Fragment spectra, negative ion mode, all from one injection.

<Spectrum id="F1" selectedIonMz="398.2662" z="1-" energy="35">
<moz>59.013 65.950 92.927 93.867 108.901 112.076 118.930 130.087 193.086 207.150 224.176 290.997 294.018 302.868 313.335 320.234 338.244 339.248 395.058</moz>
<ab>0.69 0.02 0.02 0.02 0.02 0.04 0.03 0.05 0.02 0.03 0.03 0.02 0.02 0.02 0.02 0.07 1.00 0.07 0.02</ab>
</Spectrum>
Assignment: Best ion formula, uncertain: C20H36N3O5-. RT 1.5 min.
Peaks:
m/z 59.013 C2H3O2-
m/z 112.076 C6H10NO-
m/z 130.087 C6H12NO2-
m/z 320.234 C18H30N3O2- loss of C2H6O3
m/z 338.244 C18H32N3O3- loss of C2H4O2

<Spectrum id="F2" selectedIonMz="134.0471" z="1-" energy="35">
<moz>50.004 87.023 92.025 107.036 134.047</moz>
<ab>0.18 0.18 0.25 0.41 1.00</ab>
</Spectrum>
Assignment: Composition C5H4N5-; not identified further. Possibly formed in the source. RT 1.6 min.
Peaks:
m/z 50.004 C3N- loss of C2H4N4
m/z 92.025 C4H2N3- loss of CH2N2
m/z 107.036 C4H3N4- loss of HCN
m/z 134.047 C5H4N5- precursor

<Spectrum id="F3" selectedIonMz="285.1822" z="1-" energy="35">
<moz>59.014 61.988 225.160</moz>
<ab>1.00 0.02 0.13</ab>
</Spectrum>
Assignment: Best ion formula, uncertain: C14H25N2O4-. RT 1.6 min.
Peaks:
m/z 59.014 C2H3O2-
m/z 225.160 C12H21N2O2- loss of C2H4O2

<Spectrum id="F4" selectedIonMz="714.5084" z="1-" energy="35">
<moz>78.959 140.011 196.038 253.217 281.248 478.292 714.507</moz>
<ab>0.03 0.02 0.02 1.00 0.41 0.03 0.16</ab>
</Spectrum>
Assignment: phosphatidylethanolamine; PE 16:1_18:1; C39H74NO8P; [M-H]-. RT 1.6 min.
Peaks:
m/z 253.217 C16H29O2-
m/z 281.248 C18H33O2-
m/z 714.507 C39H73NO8P- precursor

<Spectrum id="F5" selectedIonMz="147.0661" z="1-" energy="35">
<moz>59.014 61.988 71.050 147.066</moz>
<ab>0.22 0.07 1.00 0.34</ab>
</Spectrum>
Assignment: Composition C6H11O4-; not identified further. RT 1.7 min.
Peaks:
m/z 59.014 C2H3O2- loss of C4H8O2
m/z 71.050 C4H7O- loss of C2H4O3
m/z 147.066 C6H11O4- precursor

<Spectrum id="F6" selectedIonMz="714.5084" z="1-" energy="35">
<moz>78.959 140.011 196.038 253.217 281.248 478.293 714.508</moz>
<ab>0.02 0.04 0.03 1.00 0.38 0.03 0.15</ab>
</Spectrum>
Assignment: phosphatidylethanolamine; PE 16:1_18:1; C39H74NO8P; [M-H]-. Double-bond positions are not determined. RT 1.7 min.
Peaks:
m/z 253.217 C16H29O2-
m/z 281.248 C18H33O2-
m/z 714.508 C39H73NO8P- precursor

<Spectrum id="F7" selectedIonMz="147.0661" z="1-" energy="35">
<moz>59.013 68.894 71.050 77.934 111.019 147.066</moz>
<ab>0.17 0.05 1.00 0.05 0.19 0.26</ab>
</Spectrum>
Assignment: Composition C6H11O4-; not identified further. RT 1.8 min.
Peaks:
m/z 59.013 C2H3O2- loss of C4H8O2
m/z 71.050 C4H7O- loss of C2H4O3
m/z 147.066 C6H11O4- precursor

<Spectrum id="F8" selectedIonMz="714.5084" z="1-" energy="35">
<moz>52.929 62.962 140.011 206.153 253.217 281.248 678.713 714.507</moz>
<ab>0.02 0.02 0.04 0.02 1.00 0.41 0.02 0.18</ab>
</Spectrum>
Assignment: Fragments are those of a phosphatidylethanolamine. Mass fits PE 16:1_18:1, C39H74NO8P, as [M-H]-. Chain lengths come from the fragments; sn-positions and double-bond positions are open. RT 1.8 min.
Peaks:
m/z 140.011 C2H7NO4P-
m/z 253.217 C16H29O2-
m/z 281.248 C18H33O2-
m/z 714.507 C39H73NO8P- precursor

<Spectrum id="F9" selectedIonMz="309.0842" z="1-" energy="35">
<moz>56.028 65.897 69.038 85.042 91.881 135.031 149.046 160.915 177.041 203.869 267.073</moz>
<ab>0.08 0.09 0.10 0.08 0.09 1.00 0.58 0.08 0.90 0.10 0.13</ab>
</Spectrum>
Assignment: Ion C12H13N4O6-, likely [M-H]- of C12H14N4O6; structure open. RT 1.8 min.
Structure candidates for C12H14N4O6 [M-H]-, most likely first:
CC(=O)OCC1OC(n2cnc3c(=O)[nH]cnc32)C(O)C1O: 22%
other: 78%
Peaks:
m/z 135.031 C5H3N4O-
m/z 149.046 C6H5N4O-
m/z 177.041 C7H5N4O2-
m/z 267.073 C10H11N4O5- loss of C2H2O

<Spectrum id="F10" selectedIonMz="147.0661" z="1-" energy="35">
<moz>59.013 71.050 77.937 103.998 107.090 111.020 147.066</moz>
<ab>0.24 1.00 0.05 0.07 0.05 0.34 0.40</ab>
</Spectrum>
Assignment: Composition C6H11O4-; not identified further. RT 1.9 min.
Peaks:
m/z 59.013 C2H3O2- loss of C4H8O2
m/z 71.050 C4H7O- loss of C2H4O3
m/z 147.066 C6H11O4- precursor

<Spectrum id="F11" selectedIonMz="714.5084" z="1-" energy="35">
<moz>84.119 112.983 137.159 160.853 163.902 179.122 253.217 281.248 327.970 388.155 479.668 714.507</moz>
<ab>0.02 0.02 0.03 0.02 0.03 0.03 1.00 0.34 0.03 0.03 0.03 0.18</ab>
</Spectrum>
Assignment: Ion C39H73NO8P-, likely [M-H]- of C39H74NO8P; structure open. Class: Glycerophospholipids. RT 1.9 min.
Peaks:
m/z 253.217 C16H29O2-
m/z 281.248 C18H33O2-
m/z 714.507 C39H73NO8P- precursor

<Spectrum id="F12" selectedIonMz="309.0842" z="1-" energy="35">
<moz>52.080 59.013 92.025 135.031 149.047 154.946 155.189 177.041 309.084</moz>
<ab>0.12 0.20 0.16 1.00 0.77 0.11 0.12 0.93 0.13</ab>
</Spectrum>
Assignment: Ion C12H13N4O6-, likely [M-H]- of C12H14N4O6; structure open. RT 1.9 min.
Structure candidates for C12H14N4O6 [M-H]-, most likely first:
CC(=O)OCC1OC(n2cnc3c(=O)[nH]cnc32)C(O)C1O: 22%
other: 78%
Peaks:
m/z 59.013 C2H3O2-
m/z 92.025 C4H2N3-
m/z 135.031 C5H3N4O-
m/z 149.047 C6H5N4O-
m/z 177.041 C7H5N4O2-
m/z 309.084 C12H13N4O6- precursor

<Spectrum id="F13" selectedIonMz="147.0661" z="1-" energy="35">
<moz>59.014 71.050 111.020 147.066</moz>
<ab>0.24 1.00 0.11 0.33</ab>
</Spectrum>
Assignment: Composition C6H11O4-; not identified further. RT 2.0 min.
Peaks:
m/z 59.014 C2H3O2- loss of C4H8O2
m/z 71.050 C4H7O- loss of C2H4O3
m/z 147.066 C6H11O4- precursor

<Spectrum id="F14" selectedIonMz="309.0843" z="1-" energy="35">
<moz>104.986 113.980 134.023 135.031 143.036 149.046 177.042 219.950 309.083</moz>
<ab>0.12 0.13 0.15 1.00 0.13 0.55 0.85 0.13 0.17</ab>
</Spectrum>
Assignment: Ion C12H13N4O6-, likely [M-H]- of C12H14N4O6; structure open. RT 2.0 min.
Structure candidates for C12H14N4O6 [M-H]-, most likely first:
CC(=O)OCC1OC(n2cnc3c(=O)[nH]cnc32)C(O)C1O: 22%
other: 78%
Peaks:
m/z 135.031 C5H3N4O-
m/z 149.046 C6H5N4O-
m/z 177.042 C7H5N4O2-
m/z 309.083 C12H13N4O6- precursor

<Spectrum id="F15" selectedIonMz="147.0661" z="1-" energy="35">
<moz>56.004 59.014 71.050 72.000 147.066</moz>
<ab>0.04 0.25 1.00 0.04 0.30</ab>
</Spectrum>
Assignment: Composition C6H11O4-; not identified further. RT 2.0 min.
Peaks:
m/z 59.014 C2H3O2- loss of C4H8O2
m/z 71.050 C4H7O- loss of C2H4O3
m/z 147.066 C6H11O4- precursor

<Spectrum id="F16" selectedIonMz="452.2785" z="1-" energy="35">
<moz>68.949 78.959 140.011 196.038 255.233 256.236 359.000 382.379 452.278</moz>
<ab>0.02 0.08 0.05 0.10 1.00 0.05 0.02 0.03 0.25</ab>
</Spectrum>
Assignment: Level 3: LPE 16:0 | C21H44NO7P | [M-H]-. RT 2.2 min.
Peaks:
m/z 78.959 O3P-
m/z 140.011 C2H7NO4P-
m/z 196.038 C5H11NO5P-
m/z 255.233 C16H31O2-
m/z 452.278 C21H43NO7P- precursor

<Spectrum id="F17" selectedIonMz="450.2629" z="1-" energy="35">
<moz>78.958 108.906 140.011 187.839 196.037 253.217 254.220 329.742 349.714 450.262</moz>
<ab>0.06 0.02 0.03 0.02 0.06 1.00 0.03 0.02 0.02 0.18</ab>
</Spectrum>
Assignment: LPE 16:1, C21H42NO7P, [M-H]-; lysophosphatidylethanolamine by its class-specific fragments. RT 2.2 min.
Peaks:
m/z 78.958 O3P-
m/z 196.037 C5H11NO5P-
m/z 253.217 C16H29O2-
m/z 450.262 C21H41NO7P- precursor

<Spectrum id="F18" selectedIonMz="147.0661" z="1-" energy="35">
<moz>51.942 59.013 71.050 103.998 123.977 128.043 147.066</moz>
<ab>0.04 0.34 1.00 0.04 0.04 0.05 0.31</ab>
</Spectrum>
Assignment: Composition C6H11O4-; not identified further. RT 2.2 min.
Peaks:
m/z 59.013 C2H3O2- loss of C4H8O2
m/z 71.050 C4H7O- loss of C2H4O3
m/z 147.066 C6H11O4- precursor

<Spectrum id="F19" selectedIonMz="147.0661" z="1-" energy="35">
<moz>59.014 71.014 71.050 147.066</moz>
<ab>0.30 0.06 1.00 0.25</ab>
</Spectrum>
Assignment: Composition C6H11O4-; not identified further. RT 2.3 min.
Peaks:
m/z 59.014 C2H3O2- loss of C4H8O2
m/z 71.014 C3H3O2- loss of C3H8O2
m/z 71.050 C4H7O- loss of C2H4O3
m/z 147.066 C6H11O4- precursor

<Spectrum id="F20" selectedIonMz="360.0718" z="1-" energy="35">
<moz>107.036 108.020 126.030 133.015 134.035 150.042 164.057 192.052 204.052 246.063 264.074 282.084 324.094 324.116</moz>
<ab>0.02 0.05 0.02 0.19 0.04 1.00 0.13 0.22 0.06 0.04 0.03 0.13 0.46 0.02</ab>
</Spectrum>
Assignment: Ion C12H15ClN5O6-, likely [M+Cl]- of C12H15N5O6; structure open. Class: Purine nucleosides. RT 2.4 min.
Structure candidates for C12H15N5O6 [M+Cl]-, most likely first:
CC(=O)OCC1OC(n2cnc3c(=O)[nH]c(N)nc32)C(O)C1O: 18%
CC(=O)Nc1nc2c(ncn2C2OC(CO)C(O)C2O)c(=O)[nH]1: 6%
other: 76%
Peaks:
m/z 108.020 C4H2N3O-
m/z 134.035 C6H4N3O-
m/z 150.042 C5H4N5O-
m/z 164.057 C6H6N5O-
m/z 192.052 C7H6N5O2-
m/z 204.052 C8H6N5O2-
m/z 282.084 C10H12N5O5- loss of C2H3ClO
m/z 324.094 C12H14N5O6- loss of HCl

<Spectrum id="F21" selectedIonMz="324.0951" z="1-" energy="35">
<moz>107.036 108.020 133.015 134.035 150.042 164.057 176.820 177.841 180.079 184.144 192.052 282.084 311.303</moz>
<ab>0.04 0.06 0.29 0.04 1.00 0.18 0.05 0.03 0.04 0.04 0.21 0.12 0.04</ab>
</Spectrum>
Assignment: Composition C12H14N5O6-; not identified further. Class: Purine nucleosides. RT 2.4 min.
Peaks:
m/z 107.036 C4H3N4-
m/z 108.020 C4H2N3O-
m/z 134.035 C6H4N3O-
m/z 150.042 C5H4N5O-
m/z 164.057 C6H6N5O-
m/z 192.052 C7H6N5O2-
m/z 282.084 C10H12N5O5- loss of C2H2O

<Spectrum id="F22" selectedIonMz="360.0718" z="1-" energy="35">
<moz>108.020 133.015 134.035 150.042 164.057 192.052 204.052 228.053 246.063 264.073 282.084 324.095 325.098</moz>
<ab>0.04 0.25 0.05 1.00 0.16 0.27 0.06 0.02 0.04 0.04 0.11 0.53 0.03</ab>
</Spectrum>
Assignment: Ion C12H15ClN5O6-, likely [M+Cl]- of C12H15N5O6; structure open. Class: Purine nucleosides. RT 2.5 min.
Structure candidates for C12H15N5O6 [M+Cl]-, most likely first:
CC(=O)OCC1OC(n2cnc3c(=O)[nH]c(N)nc32)C(O)C1O: 18%
CC(=O)Nc1nc2c(ncn2C2OC(CO)C(O)C2O)c(=O)[nH]1: 6%
other: 76%
Peaks:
m/z 108.020 C4H2N3O-
m/z 134.035 C6H4N3O-
m/z 150.042 C5H4N5O-
m/z 164.057 C6H6N5O-
m/z 192.052 C7H6N5O2-
m/z 204.052 C8H6N5O2-
m/z 264.073 C10H10N5O4- loss of C2H5ClO2
m/z 282.084 C10H12N5O5- loss of C2H3ClO
m/z 324.095 C12H14N5O6- loss of HCl

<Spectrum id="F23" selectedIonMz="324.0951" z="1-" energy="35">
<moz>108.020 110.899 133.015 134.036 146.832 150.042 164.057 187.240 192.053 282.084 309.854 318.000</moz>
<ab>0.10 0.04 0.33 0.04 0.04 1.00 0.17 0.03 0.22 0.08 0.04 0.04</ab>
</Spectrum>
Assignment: Composition C12H14N5O6-; not identified further. Class: Purine nucleosides. RT 2.5 min.
Peaks:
m/z 108.020 C4H2N3O-
m/z 150.042 C5H4N5O-
m/z 164.057 C6H6N5O-
m/z 192.053 C7H6N5O2-
m/z 282.084 C10H12N5O5- loss of C2H2O

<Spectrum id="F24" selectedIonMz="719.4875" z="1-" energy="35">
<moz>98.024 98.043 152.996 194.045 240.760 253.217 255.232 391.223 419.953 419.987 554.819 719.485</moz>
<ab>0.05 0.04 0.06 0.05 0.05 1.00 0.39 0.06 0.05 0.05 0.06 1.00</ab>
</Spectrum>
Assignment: Level 3: PG 16:0_16:1 | C38H73O10P | [M-H]-. RT 2.5 min.
Peaks:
m/z 152.996 C3H6O5P-
m/z 253.217 C16H29O2-
m/z 255.232 C16H31O2-
m/z 391.223 C19H36O6P-
m/z 719.485 C38H72O10P- precursor

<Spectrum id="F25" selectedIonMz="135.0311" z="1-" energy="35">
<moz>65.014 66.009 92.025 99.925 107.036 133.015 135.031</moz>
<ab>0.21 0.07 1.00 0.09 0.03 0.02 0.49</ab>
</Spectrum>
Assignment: Composition C5H3N4O-; not identified further. Class: Imidazopyrimidines. RT 2.5 min.
Peaks:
m/z 65.014 C3HN2- loss of C2H2N2O
m/z 92.025 C4H2N3- loss of HNCO
m/z 135.031 C5H3N4O- precursor

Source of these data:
Source: Vibrio cholerae
MS platform: Thermo Fusion Orbitrap
This injection: method: hilic neg; strain: N16961 background; material: bacterial cells; factor: mutanat; sample source: Bacterial origin
Study: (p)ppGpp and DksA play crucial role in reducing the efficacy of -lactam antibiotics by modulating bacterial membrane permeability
